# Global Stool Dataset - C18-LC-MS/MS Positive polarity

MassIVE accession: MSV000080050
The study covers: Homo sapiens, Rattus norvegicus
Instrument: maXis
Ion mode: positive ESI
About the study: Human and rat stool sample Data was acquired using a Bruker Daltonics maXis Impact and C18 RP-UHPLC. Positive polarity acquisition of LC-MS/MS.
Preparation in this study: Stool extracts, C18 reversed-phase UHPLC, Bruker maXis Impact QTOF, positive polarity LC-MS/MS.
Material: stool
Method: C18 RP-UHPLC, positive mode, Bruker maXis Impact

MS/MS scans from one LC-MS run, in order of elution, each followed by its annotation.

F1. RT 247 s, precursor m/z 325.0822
'110.070': 5 | '120.079': 7 | '121.026': 4 | '124.072': 4 | '139.051': 3 | '145.028': 3 | '145.063': 3 | '150.057': 3 | '160.074': 4 | '162.092': 4 | '164.069': 4 | '173.053': 3 | '175.080': 4 | '180.100': 6 | '181.070': 3 | '185.087': 3 | '191.100': 4 | '192.070': 3 | '196.075': 3 | '209.074': 3 | '220.064': 3 | '221.071': 5 "C14H9N2O+" | '222.078': 18 | '223.086': 10 "C14H11N2O+" | '233.073': 7 "C15H9N2O+ (loss of C2H4O4)" | '237.156': 4 | '248.059': 4 | '250.072': 3 | '251.081': 7 "C15H11N2O2+ (loss of C2H2O3)" | '252.081': 5 | '279.077': 100 "C16H11N2O3+ (loss of CH2O2)" | '280.079': 17 | '280.200': 4 | '297.086': 14 "C16H13N2O4+ (loss of CO)" | '307.073': 4 | '325.083': 6 "C17H13N2O5+ precursor"
-> Ion C17H13N2O5+, likely [M+H]+ of C17H12N2O5; structure open. (p = 0.93).
Chance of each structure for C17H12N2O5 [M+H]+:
- O=C(O)c1cc2c([nH]c3ccc(O)cc32)c(-c2ccc(CO)o2)n1 (in silico): 0.12
- none of these: 0.88

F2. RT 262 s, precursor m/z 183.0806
'47.012': 5 | '92.939': 7 | '97.984': 6 | '104.061': 6 | '106.084': 5 | '115.055': 21 "C9H7+ (loss of C4H4O)" | '119.088': 7 | '120.094': 6 | '127.055': 8 "C10H7+ (loss of C3H4O)" | '128.065': 11 | '129.069': 8 "C10H9+ (loss of C3H2O)" | '130.074': 6 | '134.060': 6 | '134.097': 5 | '135.042': 5 | '136.076': 6 | '137.038': 6 | '139.056': 9 "C11H7+ (loss of C2H4O)" | '141.072': 5 | '141.978': 7 | '143.005': 5 | '152.061': 11 | '153.069': 19 "C12H9+ (loss of CH2O)" | '154.075': 13 | '154.969': 6 | '155.060': 16 | '155.085': 23 "C12H11+ (loss of CO)" | '156.064': 5 | '160.843': 6 | '164.064': 6 | '165.071': 100 "C13H9+ (loss of H2O)" | '166.075': 18 | '168.058': 11 | '171.030': 6 | '181.064': 32 | '183.079': 15 "C13H11O+ precursor"
-> Ion C13H11O+, likely [M+H]+ of C13H10O; structure open. (p = 0.90).
Chance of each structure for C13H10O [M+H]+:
- Xanthene, c1ccc2c(c1)Cc1ccccc1O2: 0.33
- 4aH-xanthene, C1=CC2=Cc3ccccc3OC2C=C1: 0.16
- Fluorenol, OC1c2ccccc2-c2ccccc21: 0.10
- none of these: 0.41

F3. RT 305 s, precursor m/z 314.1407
'93.069': 9 "C7H9+" | '103.057': 14 | '107.050': 24 "C7H7O+" | '117.034': 27 "C8H5O+" | '119.086': 10 "C9H11+" | '121.065': 43 "C8H9O+" | '123.117': 19 "C9H15+" | '133.101': 17 "C10H13+" | '134.103': 13 | '145.029': 100 "C9H5O2+" | '147.084': 10 | '147.118': 11 "C11H15+" | '149.061': 20 | '151.111': 19 "C10H15O+" | '156.083': 11 | '162.102': 9 | '163.128': 10 | '165.021': 11 | '166.086': 10 "C9H12NO2+" | '173.130': 9 | '177.054': 79 "C10H9O3+" | '177.092': 10 "C11H13O2+" | '181.104': 9 | '182.087': 13 | '191.140': 8 | '195.088': 11 | '201.132': 8 | '209.128': 12 | '216.115': 9 | '226.120': 10 | '250.186': 17 | '254.055': 11 | '254.146': 10 | '271.146': 9 | '312.210': 14 | '314.142': 8
-> feruloyltyramine, COc1cc(C=CC(=O)NCCc2ccc(O)cc2)ccc1O or a close isomer (C18H19NO4, [M+H]+). (p = 0.94).
Chance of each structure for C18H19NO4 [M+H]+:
- feruloyltyramine, COc1cc(C=CC(=O)NCCc2ccc(O)cc2)ccc1O: 0.38
- COc1cc(C=CC(=O)NCCc2cccc(O)c2)ccc1O: 0.22
- COc1ccc(C=CC(=O)NCCc2ccc(O)cc2)cc1O: 0.20
- COc1cc(C=CC(=O)NCCc2ccccc2O)ccc1O: 0.04
- none of these: 0.16

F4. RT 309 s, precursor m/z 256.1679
'151.053': 1 | '152.062': 26 | '153.065': 3 | '165.069': 21 | '166.076': 10 | '167.085': 100 "C13H11+ (loss of C4H11NO)" | '168.088': 11
-> The ion is C17H22NO+. Class: Benzene and substituted derivatives. (p = 1.00)

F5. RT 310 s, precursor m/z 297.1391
'109.044': 100 "C7H6F+ fluorobenzyl" | '110.048': 10 | '116.049': 19 | '117.051': 4 | '136.109': 3 | '166.065': 15 | '183.091': 9 | '184.095': 4 | '207.058': 4 | '215.083': 6 "C17H11+ (loss of CH7FN2O)" | '216.093': 5 | '220.068': 4 | '221.063': 18 | '222.069': 11 "C15H9FN+ (loss of C3H9NO)" | '223.078': 3 | '227.072': 23 | '228.076': 4 | '233.075': 5 "C17H10F+ (loss of CH8N2O)" | '234.071': 55 "C16H9FN+ (loss of C2H9NO)" | '235.079': 8 | '236.088': 3 "C16H11FN+ (loss of C2H7NO)" | '238.066': 4 "C15H9FNO+ (*C1(c2ccc(F)cc2)OCc2cc(C#N)ccc21)" | '240.080': 5 "C15H11FNO+ (*C1(c2ccc(F)cc2)OCc2cc(C#N)ccc21)" | '241.084': 6 | '242.095': 15 "C15H13FNO+ (loss of C3H5N)" | '243.100': 4 | '246.073': 10 | '247.078': 43 | '248.082': 9 | '250.100': 4 "C17H13FN+ (loss of CH5NO)" | '260.086': 9 | '261.092': 5 | '262.102': 68 "C18H13FN+ (loss of H2O + NH3)" | '263.106': 15 | '279.128': 18 "C18H16FN2+ (loss of H2O)" | '280.130': 5
-> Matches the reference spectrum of Didesmethyl-citalopram. Formula C18H17FN2O, ion [M+H]+, structure N#Cc1ccc2c(c1)COC2(CCCN)c1ccc(F)cc1.

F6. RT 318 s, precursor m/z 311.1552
'109.045': 100 "C7H6F+" | '110.048': 10 | '116.049': 17 | '117.052': 3 | '129.068': 3 | '140.049': 5 | '154.066': 3 | '156.080': 6 | '157.098': 3 | '166.064': 18 "C12H8N+" | '208.053': 2 | '215.085': 7 | '218.059': 3 | '220.068': 3 | '221.063': 20 | '222.069': 15 "C15H9FN+ (loss of C4H11NO)" | '227.072': 15 | '233.075': 3 "C17H10F+ (loss of C2H10N2O)" | '234.071': 58 "C16H9FN+ (loss of C3H11NO)" | '235.079': 13 | '236.086': 7 "C16H11FN+ (loss of C3H9NO)" | '238.065': 6 "C15H9FNO+ (loss of C4H11N)" | '240.081': 3 "C15H11FNO+ (loss of C4H9N)" | '241.088': 4 | '242.096': 12 "C15H13FNO+ (loss of C4H7N)" | '243.097': 3 | '246.072': 10 | '247.078': 36 | '248.082': 5 | '250.102': 6 "C17H13FN+ (loss of C2H7NO)" | '260.088': 5 | '261.094': 4 | '262.102': 63 "C18H13FN+ (loss of CH7NO)" | '263.105': 14 | '293.144': 14 "C19H18FN2+ (loss of H2O)" | '311.154': 11 "C19H20FN2O+ precursor"
-> C19H19FN2O, [M+H]+: N-desmethyl-citalopram or an isomer (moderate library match). CNCCCC1(c2ccc(F)cc2)OCc2cc(C#N)ccc21

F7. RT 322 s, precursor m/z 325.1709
'109.045': 100 "C7H6F+ fluorobenzyl" | '110.049': 7 | '116.050': 13 | '129.068': 4 "C10H9+" | '130.064': 3 | '140.048': 6 "C10H6N+" | '144.043': 3 "C9H6NO+" | '146.053': 3 | '154.063': 3 "C11H8N+" | '156.080': 7 "C11H10N+" | '166.064': 26 | '167.068': 4 | '215.083': 5 "C17H11+" | '220.068': 3 | '221.064': 14 | '222.069': 12 "C15H9FN+" | '227.072': 12 | '234.071': 50 | '235.083': 5 | '236.085': 5 "C16H11FN+ (loss of C4H11NO)" | '238.065': 11 "C15H9FNO+ (*C1(c2ccc(F)cc2)OCc2cc(C#N)ccc21)" | '239.069': 3 | '240.080': 5 "C15H11FNO+ (*C1(c2ccc(F)cc2)OCc2cc(C#N)ccc21)" | '241.088': 4 | '242.095': 16 "C15H13FNO+ (loss of C5H9N)" | '246.071': 5 | '247.078': 41 | '248.082': 5 | '250.100': 10 "C17H13FN+ (loss of C3H9NO)" | '260.087': 5 | '261.092': 6 | '262.102': 82 "C18H13FN+ (loss of C2H9NO)" | '263.106': 13 | '280.112': 4 | '307.159': 9 "C20H20FN2+ (loss of H2O)" | '325.170': 51 "C20H22FN2O+ precursor"
-> [M+H]+ of Citalopram (C20H21FN2O); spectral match. CN(C)CCCC1(c2ccc(F)cc2)OCc2cc(C#N)ccc21. Class: Benzenoids > Benzene and substituted derivatives.

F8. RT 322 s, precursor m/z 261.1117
'91.052': 8 | '103.055': 33 "C8H7+" | '104.062': 72 | '105.069': 37 "C8H9+" | '115.055': 14 "C9H7+" | '116.057': 8 | '117.069': 21 "C9H9+" | '121.064': 47 "C8H9O+" | '129.071': 10 "C10H9+" | '130.040': 17 | '131.048': 50 "C9H7O+" | '131.084': 9 "C10H11+" | '132.057': 54 | '133.059': 8 | '139.076': 8 "C8H11O2+" | '141.070': 11 "C11H9+" | '142.076': 9 | '144.053': 12 | '144.090': 8 | '145.065': 53 "C10H9O+" | '149.059': 100 "C9H9O2+" | '150.062': 12 | '154.078': 11 | '156.088': 9 | '159.080': 25 "C11H11O+" | '159.120': 13 | '170.104': 10 | '172.090': 14 | '173.057': 8 | '174.092': 9 | '178.065': 7 | '188.071': 9 | '200.082': 40 | '215.108': 21 "C14H15O2+ (loss of CH2O2)" | '243.101': 34 "C15H15O3+ (loss of H2O)" | '261.111': 35 "C15H17O4+ precursor"
-> The ion is C15H17O4+. (p = 1.00)

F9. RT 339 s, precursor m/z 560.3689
'109.076': 2 "C6H9N2+" | '119.085': 2 "C9H11+" | '130.082': 2 | '146.033': 1 | '150.095': 1 | '153.065': 2 "C7H9N2O2+" | '157.132': 2 | '163.037': 1 | '166.086': 4 "C9H12NO2+" | '170.091': 12 "C7H12N3O2+" | '171.098': 2 | '177.054': 2 "C10H9O3+" | '180.102': 3 "C10H14NO2+" | '207.130': 2 | '235.096': 3 "C13H15O4+" | '277.211': 2 | '301.151': 3 | '302.159': 3 "C14H24NO6+" | '308.199': 2 | '324.149': 2 | '343.164': 2 "C19H23N2O4+" | '344.172': 2 | '462.346': 6 "C30H44N3O+ (loss of CH6O5)" | '463.350': 3 | '480.363': 2 | '506.339': 34 "C31H44N3O3+ (loss of 3 H2O)" | '507.340': 17 "C28H47N2O6+ (loss of C3H3N)" | '508.345': 3 | '524.349': 43 "C31H46N3O4+ (loss of 2 H2O)" | '524.421': 2 | '525.351': 17 | '526.355': 3 | '542.360': 39 "C31H48N3O5+ (loss of H2O)" | '543.362': 16 | '544.361': 3 | '560.369': 100 "C31H50N3O6+ precursor"
-> Ion C31H50N3O6+, likely [M+H]+ of C31H49N3O6; structure open. Class: Steroids and steroid derivatives. (p = 0.96).
Chance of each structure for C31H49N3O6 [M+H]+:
- CC(CCC(=O)NC(Cc1cncn1C)C(=O)O)C1CCC2C3C(O)CC4CC(O)CCC4(C)C3CC(O)C12C (in silico): 0.22
- none of these: 0.78

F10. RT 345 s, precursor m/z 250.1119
'48.954': 1 | '107.036': 3 | '109.050': 4 | '109.069': 2 | '119.035': 2 | '119.086': 1 | '121.048': 1 | '124.109': 1 | '125.958': 1 | '134.046': 43 "C5H4N5+" | '135.048': 4 | '136.062': 1 | '140.027': 3 | '145.105': 1 | '146.046': 1 | '149.999': 5 | '152.057': 3 | '165.023': 16 "C6H5N4S+ (loss of C5H11N)" | '167.026': 8 | '169.015': 1 | '170.114': 2 | '180.089': 1 | '182.050': 100 "C6H8N5S+ (loss of C5H8)" | '183.051': 7 | '184.045': 5 | '194.049': 12 "C7H8N5S+ (loss of C4H8)" | '195.052': 2 | '213.060': 1 | '250.108': 2
-> Ion C11H16N5S+, likely [M+H]+ of C11H15N5S; structure open. Class: Imidazopyrimidines. (p = 0.97).
Chance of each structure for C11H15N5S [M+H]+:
- N-(3-methylbut-2-enyl)-2-methylsulfanyl-7H-purin-6-amine, CSc1nc(NCC=C(C)C)c2[nH]cnc2n1: 0.34
- none of these: 0.66

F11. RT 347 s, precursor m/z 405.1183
'105.069': 5 "C8H9+" | '124.075': 3 | '134.099': 3 | '145.103': 3 | '147.116': 3 | '159.083': 3 | '166.085': 5 | '171.116': 3 | '180.104': 3 | '183.029': 5 "C8H7O5+" | '185.132': 5 "C14H17+" | '189.124': 5 | '211.023': 4 "C9H7O6+" | '211.148': 5 "C16H19+" | '227.144': 3 | '246.129': 4 | '255.163': 3 | '303.046': 3 | '313.154': 3 | '329.067': 9 "C17H13O7+ (loss of C3H8O2)" | '332.051': 11 | '335.234': 3 | '337.256': 3 | '347.075': 5 "C17H15O8+ (loss of C3H6O)" | '353.246': 3 | '357.061': 9 "C18H13O8+ (loss of C2H8O)" | '360.047': 9 | '361.087': 3 | '370.267': 3 | '372.084': 3 | '375.071': 100 "C18H15O9+ (loss of C2H6)" | '376.075': 13 | '377.070': 3 | '390.096': 11 | '403.182': 3 | '405.117': 20 "C20H21O9+ precursor"
-> Ion C20H21O9+, likely [M+H]+ of C20H20O9; structure open. Class: Flavonoids. (p = 0.91)

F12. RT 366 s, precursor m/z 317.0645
'117.884': 2 | '121.030': 7 "C7H5O2+" | '134.139': 2 | '151.039': 3 "C8H7O3+" | '152.018': 4 | '153.018': 27 "C7H5O4+" | '165.018': 3 | '166.077': 3 | '173.062': 3 | '194.136': 3 | '201.054': 3 | '203.036': 7 | '217.047': 4 "C12H9O4+" | '218.052': 6 | '227.119': 6 | '228.040': 10 | '229.048': 10 "C13H9O4+ (loss of C3H4O3)" | '229.082': 4 | '229.134': 3 | '241.090': 3 | '245.043': 12 "C13H9O5+ (loss of C3H4O2)" | '246.050': 10 | '255.114': 4 | '256.029': 3 | '257.044': 11 "C14H9O5+ (loss of C2H4O2)" | '258.044': 3 | '261.082': 3 | '273.037': 12 "C14H9O6+ (loss of C2H4O)" | '274.045': 18 | '275.048': 6 | '284.029': 4 | '285.037': 16 "C15H9O6+ (loss of CH4O)" | '302.041': 72 | '303.043': 12 | '304.051': 3 | '317.064': 100 "C16H13O7+ precursor"
-> The ion is C16H13O7+. Class: Flavonoids. (p = 1.00)

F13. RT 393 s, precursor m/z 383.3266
'93.071': 6 "C7H9+" | '103.051': 5 "C3H7N2O2+" | '105.066': 4 "C3H9N2O2+" | '117.068': 4 | '119.086': 10 "C9H11+" | '121.100': 6 "C9H13+" | '123.115': 5 "C9H15+" | '126.090': 4 | '133.100': 11 "C10H13+" | '135.117': 6 "C10H15+" | '147.116': 7 "C11H15+" | '149.023': 5 | '159.115': 4 | '161.130': 10 "C7H17N2O2+" | '171.115': 4 | '175.113': 4 | '175.148': 5 "C13H19+" | '180.099': 7 | '187.150': 4 | '189.159': 4 | '191.179': 4 | '192.108': 4 | '197.099': 4 | '198.149': 4 | '227.147': 7 | '239.181': 4 | '259.145': 4 | '259.173': 5 | '278.248': 6 "C18H32NO+" | '330.274': 5 | '348.289': 100 "C22H38NO2+ (loss of H2O + NH3)" | '349.292': 21 | '351.234': 7 | '365.314': 40 "C22H41N2O2+ (loss of H2O)" | '366.319': 5 | '369.246': 5
-> Ion C22H43N2O3+, likely [M+H]+ of C22H42N2O3; structure open. (p = 0.78)

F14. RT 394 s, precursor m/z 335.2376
'119.086': 4 "C9H11+" | '142.080': 4 | '143.086': 9 "C11H11+" | '155.087': 15 "C12H11+" | '157.102': 7 "C12H13+" | '167.085': 6 "C13H11+" | '168.092': 4 | '170.110': 6 | '171.117': 10 "C13H15+" | '179.085': 7 "C14H11+" | '180.091': 8 | '181.100': 6 "C14H13+" | '183.116': 27 "C14H15+" | '194.108': 16 | '195.116': 8 "C15H15+" | '197.135': 5 | '199.148': 15 "C15H19+" | '200.152': 6 | '209.132': 100 "C16H17+" | '210.136': 16 | '223.149': 7 "C17H19+" | '225.126': 6 "C16H17O+" | '225.166': 5 | '227.143': 52 "C16H19O+" | '228.149': 14 | '235.147': 5 "C18H19+" | '237.163': 7 "C18H21+ (loss of C6H10O)" | '253.159': 6 "C18H21O+ (loss of C6H10)" | '260.149': 5 | '261.163': 5 "C20H21+ (loss of C4H10O)" | '263.179': 15 "C20H23+ (loss of C4H8O)" | '275.183': 5 | '291.209': 12 "C22H27+ (loss of C2H4O)" | '317.226': 21 "C24H29+ (loss of H2O)" | '318.228': 6 | '335.236': 8 "C24H31O+ precursor"
-> The ion is C24H31O+. (p = 0.90)

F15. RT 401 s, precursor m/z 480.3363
'105.070': 14 "C8H9+" | '125.096': 9 | '131.087': 9 "C10H11+" | '145.102': 11 "C11H13+" | '157.103': 10 | '159.118': 13 "C12H15+" | '161.135': 9 | '171.119': 10 | '172.098': 16 "C8H14NO3+ (*C(C)CCC(=O)NC(C)C(=O)O)" | '183.117': 13 "C14H15+" | '184.075': 17 | '197.134': 11 "C15H17+" | '199.149': 19 "C15H19+" | '201.167': 11 | '209.133': 38 "C16H17+" | '211.150': 11 "C16H19+" | '212.127': 8 | '213.164': 33 "C16H21+" | '227.143': 35 "C16H19O+" | '227.181': 24 "C17H23+" | '228.148': 11 | '239.179': 10 "C18H23+" | '241.199': 10 | '293.229': 14 "C15H33O5+" | '295.206': 12 | '295.245': 12 | '309.259': 12 | '319.244': 48 | '320.252': 12 | '330.208': 11 | '337.255': 83 | '338.257': 21 | '418.259': 8 | '426.303': 100 "C27H40NO3+ (loss of 3 H2O)" | '427.307': 16 | '444.312': 9 "C27H42NO4+ (loss of 2 H2O)"
-> Neutral formula C27H45NO6 ([M+H]+); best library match Ala-CA, SMILES N(C(=O)CCC(C)C1CCC2C3C(O)CC4CC(O)CCC4(C)C3CC(O)C12C)C(C)C(=O)O.

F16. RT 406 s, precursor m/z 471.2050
'95.014': 9 "C5H3O2+" | '105.071': 12 "C8H9+" | '131.087': 6 | '133.066': 8 "C9H9O+" | '145.064': 7 "C10H9O+" | '147.116': 6 "C11H15+" | '157.103': 6 | '161.061': 100 "C10H9O2+" | '161.095': 6 | '162.065': 11 | '163.076': 5 | '171.081': 5 "C12H11O+" | '173.134': 6 | '175.076': 7 "C11H11O2+" | '175.113': 8 "C12H15O+" | '185.097': 9 | '187.076': 10 "C12H11O2+" | '197.097': 11 "C14H13O+" | '199.112': 5 | '201.128': 5 "C14H17O+" | '205.052': 12 "C11H9O4+" | '213.092': 21 "C14H13O2+" | '215.108': 8 "C14H15O2+" | '223.113': 7 | '225.127': 5 | '253.123': 5 | '319.171': 6 | '339.198': 9 "C22H27O3+" | '367.192': 10 "C23H27O4+" | '407.189': 9 "C25H27O5+ (loss of CH2O2 + H2O)" | '409.204': 6 "C25H29O5+ (loss of CH2O3)" | '425.200': 61 "C25H29O6+ (loss of CH2O2)" | '426.204': 17 | '427.213': 10 "C25H31O6+ (loss of CO2)" | '453.193': 7 | '471.207': 11
-> C26H30O8, [M+H]+: Limonin or an isomer (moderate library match). CC1(C)OC2CC(=O)OCC23C1CC(=O)C1(C)C3CCC2(C)C(c3ccoc3)OC(=O)C3OC321. (Prenol lipids)

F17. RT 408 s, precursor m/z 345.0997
'108.023': 3 | '131.086': 4 "C10H11+" | '136.016': 6 | '137.016': 3 | '145.103': 3 | '148.054': 14 | '149.061': 6 | '151.041': 5 | '152.013': 3 | '162.113': 4 | '166.092': 4 | '175.079': 4 | '185.062': 4 | '213.054': 4 "C13H9O3+" | '241.055': 3 | '256.074': 8 | '257.076': 3 | '259.061': 5 "C14H11O5+ (loss of C4H6O2)" | '263.199': 4 | '269.047': 11 "C15H9O5+ (loss of C3H8O2)" | '284.069': 71 | '285.072': 19 | '286.079': 5 | '287.058': 6 | '297.042': 4 "C16H9O6+ (loss of C2H8O)" | '300.065': 4 | '302.080': 4 | '312.065': 77 | '313.066': 9 | '314.068': 3 | '315.050': 8 "C16H11O7+ (loss of C2H6)" | '329.068': 11 "C17H13O7+ (loss of CH4)" | '330.076': 61 | '331.082': 8 "C17H15O7+ (loss of CH2)" | '332.077': 8 | '345.099': 100 "C18H17O7+ precursor"
-> Ion C18H17O7+, likely [M+H]+ of C18H16O7; structure open. Class: Flavonoids. (p = 0.98).
Chance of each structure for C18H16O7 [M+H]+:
- Cirsilineol, COc1cc(-c2cc(=O)c3c(O)c(OC)c(OC)cc3o2)ccc1O: 0.50
- Eupatorin, COc1ccc(-c2cc(=O)c3c(O)c(OC)c(OC)cc3o2)cc1O: 0.31
- none of these: 0.19

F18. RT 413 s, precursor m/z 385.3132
'91.056': 32 | '105.071': 25 "C8H9+" | '107.087': 29 "C8H11+" | '109.101': 77 "C8H13+" | '119.086': 47 "C9H11+" | '121.102': 41 "C9H13+" | '131.087': 35 "C10H11+" | '133.101': 70 "C10H13+" | '135.117': 35 "C10H15+" | '143.085': 31 "C11H11+" | '145.102': 100 "C11H13+" | '147.117': 76 "C11H15+" | '149.132': 36 "C11H17+" | '157.101': 44 "C12H13+" | '159.119': 71 | '161.134': 48 "C12H17+" | '170.109': 26 | '171.119': 46 | '173.134': 61 "C13H17+" | '175.147': 31 "C13H19+" | '185.134': 34 "C14H17+" | '187.152': 38 | '201.167': 29 | '211.150': 24 "C16H19+" | '213.165': 75 "C16H21+" | '215.180': 54 "C16H23+" | '225.167': 27 | '227.178': 25 "C17H23+" | '229.198': 48 | '231.145': 24 | '255.212': 32 "C19H27+" | '282.239': 24 | '343.084': 28 | '349.294': 53 | '367.300': 55 "C26H39O+ (loss of H2O)" | '385.312': 40 "C26H41O2+ precursor"
-> The ion is C26H41O2+. Class: Steroids and steroid derivatives. (p = 1.00)
